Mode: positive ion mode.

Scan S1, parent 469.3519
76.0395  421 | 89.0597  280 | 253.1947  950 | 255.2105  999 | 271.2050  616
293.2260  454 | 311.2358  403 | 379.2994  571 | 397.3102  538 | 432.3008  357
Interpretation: Main product ions: 379.2994 C27H39O+, 255.2105 C19H27+, 253.1947 C19H25+. Likely formula C27H48O6 ([M+H]+, ion C27H49O6+). Class: Steroids and steroid derivatives. It comes off at 4.4 min.

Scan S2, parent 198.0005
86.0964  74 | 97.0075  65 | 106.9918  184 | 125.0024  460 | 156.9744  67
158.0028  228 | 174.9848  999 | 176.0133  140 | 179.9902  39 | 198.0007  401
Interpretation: No confident match or formula. It comes off at 4.4 min.

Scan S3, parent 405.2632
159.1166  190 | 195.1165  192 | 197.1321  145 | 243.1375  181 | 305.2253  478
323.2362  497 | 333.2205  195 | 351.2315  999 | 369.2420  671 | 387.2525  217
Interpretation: Assigned ions: 387.2525 C24H35O4+, 369.2420 C24H33O3+, 351.2315 C24H31O2+, 323.2362 C23H31O+, 305.2253 C23H29+, 195.1165 C15H15+. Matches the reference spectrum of 3a-7,12-diketo-cholanic-acid. Formula C24H36O5, ion [M+H]+, structure CC(CCC(=O)O)C1CCC2C3C(=O)CC4CC(O)CCC4(C)C3CC(=O)C12C. It comes off at 4.4 min.

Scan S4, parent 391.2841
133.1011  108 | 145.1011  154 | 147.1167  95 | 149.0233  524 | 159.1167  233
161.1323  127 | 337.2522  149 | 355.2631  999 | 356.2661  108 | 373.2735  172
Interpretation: Fragment formulas: 355.2631 C24H35O2+, 149.0233 C8H5O3+. The ion is C24H39O4+. Class: Steroids and steroid derivatives. It comes off at 4.4 min.

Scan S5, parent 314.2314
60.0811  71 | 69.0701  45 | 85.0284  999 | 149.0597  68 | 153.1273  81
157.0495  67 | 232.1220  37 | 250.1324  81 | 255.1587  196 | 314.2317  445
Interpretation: Assigned ions: 255.1587 C14H23O4+, 153.1273 C10H17O+, 85.0284 C4H5O2+, 60.0811 C3H10N+. Level 3: CAR 10:1 | C17H31NO4 | [M+H]+. It comes off at 4.4 min.

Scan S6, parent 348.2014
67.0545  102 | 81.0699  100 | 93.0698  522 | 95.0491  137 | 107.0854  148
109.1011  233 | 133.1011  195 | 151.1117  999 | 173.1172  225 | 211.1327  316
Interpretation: Main product ions: 211.1327 C12H19O3+, 173.1172 C9H17O3+, 151.1117 C10H15O+, 109.1011 C8H13+, 107.0854 C8H11+, 93.0698 C7H9+. Likely formula C16H26O7 ([M+NH4]+, ion C16H30NO7+). It comes off at 4.4 min.

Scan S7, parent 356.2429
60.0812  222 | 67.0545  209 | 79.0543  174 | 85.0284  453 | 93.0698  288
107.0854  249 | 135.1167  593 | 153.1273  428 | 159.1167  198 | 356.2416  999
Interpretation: Assigned ions: 153.1273 C10H17O+, 135.1167 C10H15+, 85.0284 C4H5O2+. Fragments are those of a acylcarnitine. Mass fits CAR 12:2;O, C19H33NO5, as [M+H]+. It comes off at 4.4 min.

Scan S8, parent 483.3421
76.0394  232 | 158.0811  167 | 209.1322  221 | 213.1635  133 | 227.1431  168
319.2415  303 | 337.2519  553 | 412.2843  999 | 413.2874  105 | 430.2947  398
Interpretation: Peaks explained: 430.2947 C26H40NO4+, 412.2843 C26H38NO3+, 337.2519 C24H33O+, 319.2415 C24H31+, 209.1322 C16H17+, 76.0394 C2H6NO2+. [M+NH4]+ of glycocholic acid (C26H43NO6); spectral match. CC(CCC(O)=NCC(=O)O)C1CCC2C3C(O)CC4CC(O)CCC4(C)C3CC(O)C12C. Belongs to Steroids and steroid derivatives. It comes off at 4.5 min.

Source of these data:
Species: Homo sapiens
Acquired on: Q Exactive
Study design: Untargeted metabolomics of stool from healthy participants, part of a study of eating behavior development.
Material: stool
Extract: ethanol-water (9:1)
Clinical group: healthy
Method: C18 RP-UHPLC, Q Exactive, positive mode
Title: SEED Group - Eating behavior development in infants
